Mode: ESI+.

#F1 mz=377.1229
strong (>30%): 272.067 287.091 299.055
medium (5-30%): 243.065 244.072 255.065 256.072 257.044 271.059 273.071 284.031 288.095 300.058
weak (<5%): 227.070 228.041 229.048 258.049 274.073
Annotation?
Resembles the [M+H]+ spectrum of methyl asterrate (COC(=O)c1cc(O)cc(OC)c1Oc1cc(C)cc(O)c1C(=O)OC, m/z 363.1074); the precursor differs by +CH2. Likely C19H20O8, observed as [M+H]+. Reads as one more CH2 (methylated form or homolog). The scaffold is a hypothesis. Retention time: 4.3 min.
Fragment ions: 299.055 C16H11O6+ (loss of C3H10O2); 287.091 C16H15O5+ (loss of C3H6O3); 272.067 C15H12O5+•; 271.059 C15H11O5+ (loss of C4H10O3); 257.044 C14H9O5+ (loss of C5H12O3); 255.065 C15H11O4+ (loss of C4H10O4); 243.065 C14H11O4+ (loss of C5H10O4); 229.048 C13H9O4+ (loss of C6H12O4); 227.070 C14H11O3+ (loss of C5H10O5)

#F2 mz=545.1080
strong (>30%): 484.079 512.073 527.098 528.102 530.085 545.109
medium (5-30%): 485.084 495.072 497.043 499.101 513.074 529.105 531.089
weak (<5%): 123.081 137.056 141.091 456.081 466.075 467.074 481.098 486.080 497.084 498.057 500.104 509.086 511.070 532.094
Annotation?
Precursor ion composition C20H15F2N10O7+; no structure assigned. Retention time: 4.7 min.
Fragment ions: 545.109 C20H15F2N10O7+ precursor; 530.085 C19H12F2N10O7+•; 527.098 C20H13F2N10O6+ (loss of H2O); 512.073 C19H10F2N10O6+•; 499.101 C19H13F2N10O5+ (loss of CH2O2); 495.072 C19H9F2N10O5+ (loss of CH6O2)

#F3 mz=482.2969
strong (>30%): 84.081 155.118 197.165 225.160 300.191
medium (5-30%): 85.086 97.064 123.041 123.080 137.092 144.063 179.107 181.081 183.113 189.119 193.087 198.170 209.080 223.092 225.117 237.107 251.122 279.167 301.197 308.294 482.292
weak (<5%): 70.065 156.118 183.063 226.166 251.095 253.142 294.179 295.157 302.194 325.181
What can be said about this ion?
Likely formula C23H39N5O6 ([M+H]+, ion C23H40N5O6+). Retention time: 5.2 min.
Fragment ions: 482.292 C23H40N5O6+ precursor; 308.294 C20H38NO+ (loss of C3H2N4O5); 300.191 C14H26N3O4+ (loss of C9H14N2O2); 294.179 C15H24N3O3+ (loss of C8H16N2O3); 253.142 C14H21O4+; 251.122 C9H19N2O6+; 237.107 C8H17N2O6+; 223.092 C7H15N2O6+; 209.080 C11H13O4+; 197.165 C11H21N2O+; 183.113 C9H15N2O2+; 181.081 C5H13N2O5+; 155.118 C8H15N2O+; 137.092 C4H13N2O3+; 97.064 C6H9O+; 84.081 C5H10N+; 70.065 C4H8N+

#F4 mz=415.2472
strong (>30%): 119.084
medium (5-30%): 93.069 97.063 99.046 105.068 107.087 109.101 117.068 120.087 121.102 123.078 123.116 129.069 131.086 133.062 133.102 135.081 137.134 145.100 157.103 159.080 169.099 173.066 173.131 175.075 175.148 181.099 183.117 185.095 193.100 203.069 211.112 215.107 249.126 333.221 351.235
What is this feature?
The ion is C25H35O5+. Retention time: 4.4 min.
Fragment ions: 333.221 C24H29O+ (loss of CH6O4); 215.107 C14H15O2+; 203.069 C12H11O3+; 193.100 C15H13+; 185.095 C13H13O+; 183.117 C14H15+; 175.148 C13H19+; 175.075 C11H11O2+; 173.131 C13H17+; 159.080 C11H11O+; 145.100 C11H13+; 129.069 C10H9+; 123.116 C9H15+; 121.102 C9H13+; 119.084 C9H11+; 109.101 C8H13+; 97.063 C6H9O+; 93.069 C7H9+

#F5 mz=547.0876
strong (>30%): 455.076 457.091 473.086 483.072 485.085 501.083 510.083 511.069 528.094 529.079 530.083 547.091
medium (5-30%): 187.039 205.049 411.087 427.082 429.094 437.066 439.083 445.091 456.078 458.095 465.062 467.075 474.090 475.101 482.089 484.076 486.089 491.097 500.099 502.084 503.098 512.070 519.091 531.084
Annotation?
Formula only (level 4): C17H17F2N8O9P, [M+H]+. Retention time: 3.5 min.
Fragment ions: 547.091 C17H18F2N8O9P+ precursor; 529.079 C17H16F2N8O8P+ (loss of H2O); 519.091 C16H18F2N8O8P+ (loss of CO); 503.098 C16H18F2N8O7P+ (loss of CO2); 501.083 C16H16F2N8O7P+ (loss of CH2O2); 491.097 C15H18F2N8O7P+ (loss of C2O2); 483.072 C16H14F2N8O6P+ (loss of CH2O2 + H2O); 473.086 C15H16F2N8O6P+ (loss of C2H2O3); 439.083 C15H14F2N8O4P+ (loss of C2H4O5)

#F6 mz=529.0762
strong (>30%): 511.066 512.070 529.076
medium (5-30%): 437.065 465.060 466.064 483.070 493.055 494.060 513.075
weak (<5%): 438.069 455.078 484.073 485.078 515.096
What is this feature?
Formula only (level 4): C28H16O11, [M+H]+. Retention time: 4.3 min.
Fragment ions: 529.076 C28H17O11+ precursor; 511.066 C28H15O10+ (loss of H2O); 483.070 C27H15O9+ (loss of CH2O2)

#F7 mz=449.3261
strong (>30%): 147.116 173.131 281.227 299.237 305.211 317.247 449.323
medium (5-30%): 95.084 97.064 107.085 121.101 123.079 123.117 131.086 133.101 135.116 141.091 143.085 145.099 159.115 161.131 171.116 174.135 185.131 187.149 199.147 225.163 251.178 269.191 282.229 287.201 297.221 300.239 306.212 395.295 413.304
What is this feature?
Likely formula C27H44O5 ([M+H]+, ion C27H45O5+). Retention time: 4.0 min.
Fragment ions: 449.323 C27H45O5+ precursor; 413.304 C27H41O3+ (loss of 2 H2O); 317.247 C21H33O2+ (loss of C6H12O3); 305.211 C19H29O3+ (loss of C8H16O2); 299.237 C21H31O+ (loss of C6H14O4); 225.163 C17H21+; 199.147 C15H19+; 185.131 C14H17+; 173.131 C13H17+; 171.116 C13H15+; 161.131 C12H17+; 147.116 C11H15+; 143.085 C11H11+; 141.091 C8H13O2+; 135.116 C10H15+; 133.101 C10H13+; 123.117 C9H15+; 121.101 C9H13+; 107.085 C8H11+; 97.064 C6H9O+
Chance of each structure for C27H44O5 [M+H]+: Digitogenin, CC1CCC2(OC1)OC1C(O)C3C4CCC5CC(O)C(O)CC5(C)C4CCC3(C)C1C2C (15%); Agigenin, CC1CCC2(OC1)OC1CC3C4CC(O)C5CC(O)C(O)CC5(C)C4CCC3(C)C1C2C (9%); CC1CCC2(OC1)OC1CC3C4CCC5C(O)C(O)C(O)CC5(C)C4CCC3(C)C1C2C (3%); none of these (73%)

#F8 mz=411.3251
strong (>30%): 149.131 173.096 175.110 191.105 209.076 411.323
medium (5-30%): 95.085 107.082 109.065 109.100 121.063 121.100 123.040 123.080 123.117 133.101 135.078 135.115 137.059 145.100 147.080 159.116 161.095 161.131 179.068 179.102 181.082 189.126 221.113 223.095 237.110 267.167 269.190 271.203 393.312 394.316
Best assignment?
The ion is C28H43O2+. Retention time: 6.5 min.
Fragment ions: 411.323 C28H43O2+ precursor; 269.190 C19H25O+ (loss of C9H18O); 191.105 C12H15O2+; 189.126 C13H17O+; 175.110 C12H15O+; 173.096 C12H13O+; 161.131 C12H17+; 161.095 C11H13O+; 159.116 C12H15+; 149.131 C11H17+; 147.080 C10H11O+; 145.100 C11H13+; 137.059 C8H9O2+; 133.101 C10H13+; 123.117 C9H15+; 121.100 C9H13+; 109.100 C8H13+; 109.065 C7H9O+; 95.085 C7H11+
Chance of each structure: Ergosterol peroxide, CC(C)C(C)C=CC(C)C1CCC2C1(C)CCC1C23C=CC2(CC(O)CCC12C)OO3 as [M+H-H2O]+ (7%); CC(C)C(C)C=CC(C)C1CCC2C3=C(CCC21C)C1(C)CCC(O)CC1=CC3=O as [M+H]+ (5%); none of these (88%)

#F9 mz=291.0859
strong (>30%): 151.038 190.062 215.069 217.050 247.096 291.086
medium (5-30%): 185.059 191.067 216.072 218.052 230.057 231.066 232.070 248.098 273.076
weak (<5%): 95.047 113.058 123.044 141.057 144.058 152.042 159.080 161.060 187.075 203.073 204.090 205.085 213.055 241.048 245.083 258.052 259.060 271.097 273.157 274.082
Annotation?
The ion is C15H15O6+. Retention time: 3.2 min.
Fragment ions: 291.086 C15H15O6+ precursor; 273.076 C15H13O5+ (loss of H2O); 259.060 C14H11O5+ (loss of CH4O); 247.096 C14H15O4+ (loss of CO2); 215.069 C13H11O3+ (loss of C2H4O3); 190.062 C11H10O3+•; 185.059 C12H9O2+ (loss of C3H6O4); 151.038 C8H7O3+ (loss of C7H8O3)
Chance of each structure for C15H14O6 [M+H]+: Corymbiferan lactone C, COc1cc(O)c2c(CO)cc(OC)c3c2c1COC3=O (9%); Hispidulone B, COc1cc(O)c2c(C)cc(O)c3c2c1C(OC)OC3=O (8%); COC(=O)CC(=O)c1c(C)cc2cc(O)cc(O)c2c1O (7%); none of these (76%)

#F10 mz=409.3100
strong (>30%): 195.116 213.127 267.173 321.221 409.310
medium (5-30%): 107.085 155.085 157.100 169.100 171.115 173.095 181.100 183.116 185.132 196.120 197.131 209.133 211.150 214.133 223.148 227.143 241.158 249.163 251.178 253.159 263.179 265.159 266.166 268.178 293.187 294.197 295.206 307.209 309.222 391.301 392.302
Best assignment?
The ion is C28H41O2+. Retention time: 5.8 min.
Fragment ions: 409.310 C28H41O2+ precursor; 295.206 C21H27O+ (loss of C7H14O); 294.197 C21H26O+•; 267.173 C19H23O+ (loss of C9H18O); 266.166 C19H22O+•; 263.179 C20H23+ (loss of C8H18O2); 251.178 C19H23+ (loss of C9H18O2); 249.163 C19H21+ (loss of C9H20O2); 241.158 C17H21O+ (loss of C11H20O); 227.143 C16H19O+ (loss of C12H22O); 223.148 C17H19+ (loss of C11H22O2); 213.127 C15H17O+ (loss of C13H24O); 197.131 C15H17+; 195.116 C15H15+; 185.132 C14H17+; 183.116 C14H15+; 181.100 C14H13+; 173.095 C12H13O+; 171.115 C13H15+; 169.100 C13H13+; 157.100 C12H13+; 155.085 C12H11+; 107.085 C8H11+

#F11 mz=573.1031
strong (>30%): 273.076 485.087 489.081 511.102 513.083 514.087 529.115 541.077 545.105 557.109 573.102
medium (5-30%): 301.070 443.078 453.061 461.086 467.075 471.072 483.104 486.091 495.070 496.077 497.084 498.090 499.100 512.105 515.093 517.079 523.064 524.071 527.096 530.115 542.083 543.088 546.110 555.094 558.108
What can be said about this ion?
Formula C23H18ClFN8O7 ([M+H]+), rings plus double bonds: 18. No structure assigned. Retention time: 3.6 min.
Fragment ions: 573.102 C23H19ClFN8O7+ precursor; 555.094 C23H17ClFN8O6+ (loss of H2O); 545.105 C22H19ClFN8O6+ (loss of CO); 541.077 C22H15ClFN8O6+ (loss of CH4O); 529.115 C22H19ClFN8O5+ (loss of CO2); 527.096 C22H17ClFN8O5+ (loss of CH2O2); 524.071 C22H15ClN7O7+ (loss of CH4FN); 523.064 C22H13ClFN8O5+ (loss of CH6O2); 517.079 C22H17ClFN5O7+•; 511.102 C22H17ClFN8O4+ (loss of CH2O3); 499.100 C21H17ClFN8O4+ (loss of C2H2O3); 496.077 C18H16ClFN7O7+ (loss of C5H3N); 483.104 C21H16FN6O7+ (loss of C2H3ClN2); 471.072 C19H13ClFN8O4+ (loss of C4H6O3); 453.061 C19H11ClFN8O3+ (loss of C4H8O4)

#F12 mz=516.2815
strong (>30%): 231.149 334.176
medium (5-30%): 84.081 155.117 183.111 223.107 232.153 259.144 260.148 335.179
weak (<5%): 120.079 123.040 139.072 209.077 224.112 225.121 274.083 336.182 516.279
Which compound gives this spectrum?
Likely formula C26H37N5O6 ([M+H]+, ion C26H38N5O6+). Retention time: 5.3 min.
Fragment ions: 516.279 C26H38N5O6+ precursor; 231.149 C14H19N2O+; 223.107 C11H15N2O3+; 183.111 C9H15N2O2+; 155.117 C8H15N2O+; 84.081 C5H10N+

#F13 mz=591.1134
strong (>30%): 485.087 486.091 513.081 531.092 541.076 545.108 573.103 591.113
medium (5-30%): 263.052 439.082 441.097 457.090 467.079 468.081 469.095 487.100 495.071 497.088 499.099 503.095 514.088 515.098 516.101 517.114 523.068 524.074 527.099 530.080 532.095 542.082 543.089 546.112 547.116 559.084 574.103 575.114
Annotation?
Likely formula C30H22O13 ([M+H]+, ion C30H23O13+). Retention time: 4.0 min.
Fragment ions: 591.113 C30H23O13+ precursor; 559.084 C29H19O12+ (loss of CH4O); 545.108 C29H21O11+ (loss of CH2O2); 543.089 C29H19O11+ (loss of CH4O2); 541.076 C29H17O11+ (loss of CH6O2); 531.092 C28H19O11+ (loss of C2H4O2); 514.088 C28H18O10+•; 513.081 C28H17O10+ (loss of C2H6O3); 503.095 C27H19O10+ (loss of C3H4O3); 499.099 C28H19O9+ (loss of C2H4O4); 487.100 C27H19O9+ (loss of C3H4O4); 485.087 C27H17O9+ (loss of C3H6O4); 457.090 C26H17O8+ (loss of C4H6O5); 441.097 C26H17O7+ (loss of C4H6O6)

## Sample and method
Organism or sample type: Penicillium multicolor
Instrument: impact HD
Preparation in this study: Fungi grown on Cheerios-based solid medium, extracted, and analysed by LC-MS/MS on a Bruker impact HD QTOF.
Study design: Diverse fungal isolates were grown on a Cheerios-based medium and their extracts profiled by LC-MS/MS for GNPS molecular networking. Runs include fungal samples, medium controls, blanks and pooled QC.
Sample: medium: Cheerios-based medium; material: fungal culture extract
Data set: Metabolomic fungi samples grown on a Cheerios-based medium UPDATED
Tags: Metabolomic, fungi, Microbes, Cheerios
